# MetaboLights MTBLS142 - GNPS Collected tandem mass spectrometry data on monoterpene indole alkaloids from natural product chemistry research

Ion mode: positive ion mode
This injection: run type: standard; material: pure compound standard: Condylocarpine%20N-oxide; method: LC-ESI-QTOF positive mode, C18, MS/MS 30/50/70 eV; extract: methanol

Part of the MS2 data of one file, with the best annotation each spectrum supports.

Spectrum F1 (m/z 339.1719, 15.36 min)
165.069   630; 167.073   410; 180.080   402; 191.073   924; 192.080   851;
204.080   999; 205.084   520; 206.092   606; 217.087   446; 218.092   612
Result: Likely formula C20H22N2O3 ([M+H]+, ion C20H23N2O3+). (p = 0.91).
Assigned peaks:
- 165.069: C13H9+
- 180.080: C13H10N+
- 192.080: C14H10N+
- 204.080: C15H10N+
- 205.084: C12H13O3+
- 217.087: C13H13O3+
Chance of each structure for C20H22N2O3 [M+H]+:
- 0.44 Condylocarpine N-oxide, CC=C1C2CC[N+]3([O-])CCC4(C(=Nc5ccccc54)C2C(=O)OC)C13
- 0.56 none of these

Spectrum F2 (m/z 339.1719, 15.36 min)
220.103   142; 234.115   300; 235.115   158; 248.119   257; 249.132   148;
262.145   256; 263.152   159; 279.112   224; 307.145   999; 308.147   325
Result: Likely formula C20H22N2O3 ([M+H]+, ion C20H23N2O3+). (p = 0.95).
Assigned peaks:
- 262.145: C15H20NO3+ loss of C5H3N
- 263.152: C18H19N2+ loss of C2H4O3
- 279.112: C17H15N2O2+ loss of C3H8O
- 307.145: C19H19N2O2+ loss of CH4O
Chance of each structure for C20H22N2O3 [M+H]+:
- 0.27 Condylocarpine N-oxide, CC=C1C2CC[N+]3([O-])CCC4(C(=Nc5ccccc54)C2C(=O)OC)C13
- 0.73 none of these
